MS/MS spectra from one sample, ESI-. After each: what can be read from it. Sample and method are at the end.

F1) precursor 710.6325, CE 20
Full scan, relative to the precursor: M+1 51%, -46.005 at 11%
**Abundant (>33%)** 664.6217 [C42H82NO4-]
**Less abundant (8-33%)** 265.2173 [C17H29O2-], 366.3750 [C24H48NO-], 367.3582 [C24H47O2-], 392.3803, 393.3599, 408.3806, 410.3997 [C26H52NO2-], 411.4000, 665.6226, 665.6557, 710.6398
**Low abundance (<8%)** 235.2100, 422.4088, 652.6104, 666.6141, 706.9194
What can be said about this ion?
Ion formula C43H84NO6-; adduct and structure open. tR 354 s.

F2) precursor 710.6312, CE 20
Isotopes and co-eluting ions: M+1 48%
**Abundant (>33%)** 664.6235 [C42H82NO4-], 665.6279
**Less abundant (8-33%)** 265.2160 [C17H29O2-], 367.3591 [C24H47O2-], 392.3857, 408.3820 [C26H50NO2-], 410.4003 [C26H52NO2-], 422.4045, 666.6260
**Low abundance (<8%)** 423.4091, 666.6520
Annotation?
Ion formula C43H84NO6-; adduct and structure open. tR 355 s.

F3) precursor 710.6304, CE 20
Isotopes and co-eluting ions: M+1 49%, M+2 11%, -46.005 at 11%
**Abundant (>33%)** 664.6268 [C42H82NO4-], 665.6368
**Less abundant (8-33%)** 366.3651, 367.3653, 410.3971 [C26H52NO2-], 411.3924, 422.3886, 628.6080 [C42H78NO2-], 666.6232
**Low abundance (<8%)** 265.2174 [C17H29O2-], 266.2198, 423.4048, 646.6108 [C42H80NO3-], 651.5598 [C40H75O6-]
What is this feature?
Ion formula C43H84NO6-; adduct and structure open. Class: Sphingolipids. tR 355 s.

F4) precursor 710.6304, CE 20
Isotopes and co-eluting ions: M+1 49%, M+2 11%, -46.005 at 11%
**Abundant (>33%)** 422.3947, 664.6267 [C42H82NO4-], 665.6373
**Less abundant (8-33%)** 265.2115, 265.2377, 278.2431, 367.3586 [C24H47O2-], 408.3725, 410.4109, 411.4084, 646.6039 [C38H80NO6-]
**Low abundance (<8%)** 349.3548, 367.3340 [C27H43-], 374.3792 [C26H48N-], 392.3926 [C26H50NO-], 392.4147, 395.3057, 410.3839, 628.5865 [C38H78NO5-], 629.6111 [C39H81O5-], 632.2338, 666.6483
What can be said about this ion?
Ion formula C43H84NO6-; adduct and structure open. tR 356 s.

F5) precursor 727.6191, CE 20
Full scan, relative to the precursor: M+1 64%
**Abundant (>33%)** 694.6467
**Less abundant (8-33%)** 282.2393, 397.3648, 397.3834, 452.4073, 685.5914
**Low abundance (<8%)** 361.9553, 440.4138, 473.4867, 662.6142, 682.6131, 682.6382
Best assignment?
No confident match or formula. tR 357 s.

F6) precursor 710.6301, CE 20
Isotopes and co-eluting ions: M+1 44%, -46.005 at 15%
**Abundant (>33%)** 265.2186 [C17H29O2-], 410.3952, 423.4044, 664.6259 [C42H82NO4-], 665.6353
**Less abundant (8-33%)** 253.2096, 266.2186, 280.2401, 349.3403, 366.4005, 367.3660, 408.3889, 409.3709 [C26H49O3-], 417.2456, 422.4045, 423.7631, 655.0395, 664.8922, 674.1018
**Low abundance (<8%)** 277.2274, 424.4094, 710.6357 [precursor]
What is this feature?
Ion formula C43H84NO6-; adduct and structure open. Class: Sphingolipids. tR 358 s.

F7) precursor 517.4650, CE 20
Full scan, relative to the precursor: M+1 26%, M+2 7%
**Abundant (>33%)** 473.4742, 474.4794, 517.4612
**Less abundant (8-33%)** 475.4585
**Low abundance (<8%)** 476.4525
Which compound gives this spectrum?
No annotation. tR 360 s.

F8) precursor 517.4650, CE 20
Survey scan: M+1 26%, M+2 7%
**Abundant (>33%)** 473.4720 [C33H61O-], 517.4683 [precursor]
**Less abundant (8-33%)** 474.4807, 475.4492 [C32H59O2-], 475.4795, 476.4627
**Low abundance (<8%)** 474.5567
Annotation?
Likely formula C34H62O3 ([M-H]-, ion C34H61O3-). tR 360 s.
Structure candidates for C34H62O3 [M-H]-, most likely first: 0.13 CCCCCCCCCCCCCCCCCCCCCCCCCCCCCc1cc(O)cc(=O)o1 (in silico); 0.03 CCCCCCCCCCCCCCCCCCCCCCCCCCC(C)Cc1cc(O)cc(=O)o1 (in silico); 0.84 something else

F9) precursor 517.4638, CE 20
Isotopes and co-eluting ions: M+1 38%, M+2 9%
**Abundant (>33%)** 473.4731 [C33H61O-], 474.4766
**Less abundant (8-33%)** 475.4551 [C32H59O2-], 476.4601, 517.4648 [precursor]
Best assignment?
Likely formula C34H62O3 ([M-H]-, ion C34H61O3-). tR 360 s.
Structure candidates for C34H62O3 [M-H]-, most likely first: 0.13 CCCCCCCCCCCCCCCCCCCCCCCCCCCCCc1cc(O)cc(=O)o1 (in silico); 0.03 CCCCCCCCCCCCCCCCCCCCCCCCCCC(C)Cc1cc(O)cc(=O)o1 (in silico); 0.84 something else

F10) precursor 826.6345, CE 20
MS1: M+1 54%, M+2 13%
**Abundant (>33%)** 279.2305, 367.3591 [C24H47O2-], 826.6400 [precursor]
**Less abundant (8-33%)** 280.2326, 280.2495, 368.3615
**Low abundance (<8%)** 196.0376 [C5H11NO5P-]
Annotation?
Head-group and chain ions give phosphatidylethanolamine: PE 18:2_24:0, C47H90NO8P, [M-H]-. tR 361 s.

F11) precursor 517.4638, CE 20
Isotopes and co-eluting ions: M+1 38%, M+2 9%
**Abundant (>33%)** 473.4754 [C33H61O-], 474.4788
**Less abundant (8-33%)** 475.4577, 476.4604, 517.4649 [precursor]
Identity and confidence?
Likely formula C34H62O3 ([M-H]-, ion C34H61O3-). tR 361 s.
Structure candidates for C34H62O3 [M-H]-, most likely first: 0.13 CCCCCCCCCCCCCCCCCCCCCCCCCCCCCc1cc(O)cc(=O)o1 (in silico); 0.03 CCCCCCCCCCCCCCCCCCCCCCCCCCC(C)Cc1cc(O)cc(=O)o1 (in silico); 0.84 something else

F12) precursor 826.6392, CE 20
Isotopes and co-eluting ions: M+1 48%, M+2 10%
**Abundant (>33%)** 279.2328 [C18H31O2-], 826.6373 [precursor]
**Less abundant (8-33%)** 280.2343, 367.3617, 368.3755
Best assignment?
phosphatidylethanolamine; PE 18:2_24:0; C47H90NO8P; [M-H]-. tR 362 s.

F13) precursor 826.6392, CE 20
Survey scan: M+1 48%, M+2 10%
**Abundant (>33%)** 279.2324 [C18H31O2-], 826.6405 [precursor]
**Less abundant (8-33%)** 280.2367, 367.3562 [C24H47O2-], 368.3619, 546.3801
**Low abundance (<8%)** 279.3275, 565.4156
Which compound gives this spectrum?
Ion formula C47H89NO8P-; adduct and structure open. tR 362 s.

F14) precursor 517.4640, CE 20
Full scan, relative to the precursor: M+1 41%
**Abundant (>33%)** 473.4752 [C33H61O-], 474.4783
**Less abundant (8-33%)** 475.4568, 517.4647 [precursor]
**Low abundance (<8%)** 476.4612
Best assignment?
Likely formula C34H62O3 ([M-H]-, ion C34H61O3-). tR 362 s.
Structure candidates for C34H62O3 [M-H]-, most likely first: 0.13 CCCCCCCCCCCCCCCCCCCCCCCCCCCCCc1cc(O)cc(=O)o1 (in silico); 0.03 CCCCCCCCCCCCCCCCCCCCCCCCCCC(C)Cc1cc(O)cc(=O)o1 (in silico); 0.84 something else

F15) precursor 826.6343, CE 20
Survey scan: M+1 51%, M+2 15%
**Abundant (>33%)** 279.2340 [C18H31O2-], 367.3565 [C24H47O2-], 826.6387 [precursor]
**Less abundant (8-33%)** 280.2383
**Low abundance (<8%)** 368.3578
What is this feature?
Likely formula C47H90NO8P ([M-H]-, ion C47H89NO8P-). tR 363 s.

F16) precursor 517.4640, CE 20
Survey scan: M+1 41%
**Abundant (>33%)** 473.4731 [C33H61O-], 474.4774, 517.4642 [precursor]
**Less abundant (8-33%)** 475.4587, 476.4566
Best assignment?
Likely formula C34H62O3 ([M-H]-, ion C34H61O3-). Class: Pyrans. tR 363 s.
Structure candidates for C34H62O3 [M-H]-, most likely first: 0.13 CCCCCCCCCCCCCCCCCCCCCCCCCCCCCc1cc(O)cc(=O)o1 (in silico); 0.03 CCCCCCCCCCCCCCCCCCCCCCCCCCC(C)Cc1cc(O)cc(=O)o1 (in silico); 0.84 something else

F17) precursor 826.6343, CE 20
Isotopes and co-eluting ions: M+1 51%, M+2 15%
**Abundant (>33%)** 279.2319 [C18H31O2-], 826.6368 [precursor]
**Less abundant (8-33%)** 280.2349, 367.3624, 368.3706
**Low abundance (<8%)** 140.0130, 140.0928, 368.3365, 369.3557 [C27H45-]
Best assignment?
phosphatidylethanolamine; PE 18:2_24:0; C47H90NO8P; [M-H]-. Double-bond positions are not determined. tR 363 s.

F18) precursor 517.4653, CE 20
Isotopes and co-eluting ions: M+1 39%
**Abundant (>33%)** 473.4742 [C33H61O-], 474.4781, 517.4651 [precursor]
**Less abundant (8-33%)** 475.4611, 476.4583
Annotation?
Likely formula C34H62O3 ([M-H]-, ion C34H61O3-). tR 363 s.
Structure candidates for C34H62O3 [M-H]-, most likely first: 0.13 CCCCCCCCCCCCCCCCCCCCCCCCCCCCCc1cc(O)cc(=O)o1 (in silico); 0.03 CCCCCCCCCCCCCCCCCCCCCCCCCCC(C)Cc1cc(O)cc(=O)o1 (in silico); 0.84 something else

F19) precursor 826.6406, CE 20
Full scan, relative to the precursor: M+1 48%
**Abundant (>33%)** 279.2337 [C18H31O2-], 367.3569 [C24H47O2-], 826.6375 [precursor]
**Less abundant (8-33%)** 280.2387
**Low abundance (<8%)** 283.3421, 368.3586
What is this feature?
Likely formula C47H90NO8P ([M-H]-, ion C47H89NO8P-). tR 363 s.

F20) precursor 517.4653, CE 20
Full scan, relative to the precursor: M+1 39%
**Abundant (>33%)** 473.4747 [C33H61O-], 474.4779, 517.4630 [precursor]
**Less abundant (8-33%)** 475.4597, 476.4584
What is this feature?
Likely formula C34H62O3 ([M-H]-, ion C34H61O3-). Class: Pyrans. tR 364 s.
Structure candidates for C34H62O3 [M-H]-, most likely first: 0.13 CCCCCCCCCCCCCCCCCCCCCCCCCCCCCc1cc(O)cc(=O)o1 (in silico); 0.03 CCCCCCCCCCCCCCCCCCCCCCCCCCC(C)Cc1cc(O)cc(=O)o1 (in silico); 0.84 something else

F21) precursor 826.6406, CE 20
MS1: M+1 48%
**Abundant (>33%)** 279.2330 [C18H31O2-], 367.3586 [C24H47O2-], 826.6332 [precursor]
**Less abundant (8-33%)** 280.2357, 368.3657
**Low abundance (<8%)** 564.4136
Best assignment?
Likely formula C47H90NO8P ([M-H]-, ion C47H89NO8P-). tR 364 s.

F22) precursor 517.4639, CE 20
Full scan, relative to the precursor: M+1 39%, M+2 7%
**Abundant (>33%)** 473.4753 [C33H61O-], 474.4776, 517.4642 [precursor]
**Less abundant (8-33%)** 475.4586, 476.4566
What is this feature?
Likely formula C34H62O3 ([M-H]-, ion C34H61O3-). Class: Pyrans. tR 364 s.
Structure candidates for C34H62O3 [M-H]-, most likely first: 0.13 CCCCCCCCCCCCCCCCCCCCCCCCCCCCCc1cc(O)cc(=O)o1 (in silico); 0.03 CCCCCCCCCCCCCCCCCCCCCCCCCCC(C)Cc1cc(O)cc(=O)o1 (in silico); 0.84 something else

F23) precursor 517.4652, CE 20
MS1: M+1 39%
**Abundant (>33%)** 473.4729 [C33H61O-], 474.4770, 475.4520 [C32H59O2-], 517.4634 [precursor]
**Low abundance (<8%)** 476.4568
What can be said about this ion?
Likely formula C34H62O3 ([M-H]-, ion C34H61O3-). Class: Pyrans. tR 365 s.
Structure candidates for C34H62O3 [M-H]-, most likely first: 0.13 CCCCCCCCCCCCCCCCCCCCCCCCCCCCCc1cc(O)cc(=O)o1 (in silico); 0.03 CCCCCCCCCCCCCCCCCCCCCCCCCCC(C)Cc1cc(O)cc(=O)o1 (in silico); 0.84 something else

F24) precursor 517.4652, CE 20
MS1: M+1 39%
**Abundant (>33%)** 473.4737 [C33H61O-], 474.4786
**Less abundant (8-33%)** 475.4575, 476.4608, 517.4644 [precursor]
Which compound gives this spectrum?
Likely formula C34H62O3 ([M-H]-, ion C34H61O3-). tR 365 s.
Structure candidates for C34H62O3 [M-H]-, most likely first: 0.13 CCCCCCCCCCCCCCCCCCCCCCCCCCCCCc1cc(O)cc(=O)o1 (in silico); 0.03 CCCCCCCCCCCCCCCCCCCCCCCCCCC(C)Cc1cc(O)cc(=O)o1 (in silico); 0.84 something else

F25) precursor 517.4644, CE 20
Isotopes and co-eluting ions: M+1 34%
**Abundant (>33%)** 473.4722 [C33H61O-], 474.4751
**Less abundant (8-33%)** 475.4597, 476.4575, 517.4647 [precursor]
Which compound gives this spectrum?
Likely formula C34H62O3 ([M-H]-, ion C34H61O3-). tR 367 s.
Structure candidates for C34H62O3 [M-H]-, most likely first: 0.13 CCCCCCCCCCCCCCCCCCCCCCCCCCCCCc1cc(O)cc(=O)o1 (in silico); 0.03 CCCCCCCCCCCCCCCCCCCCCCCCCCC(C)Cc1cc(O)cc(=O)o1 (in silico); 0.84 something else

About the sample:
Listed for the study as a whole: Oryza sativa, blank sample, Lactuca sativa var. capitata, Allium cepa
Acquired on: Waters Xevo G2 Q-Tof
Sample: organism: Cichorium endivia; growth med: soil (promix and vermiculite); tissue: leaf, stem
Title: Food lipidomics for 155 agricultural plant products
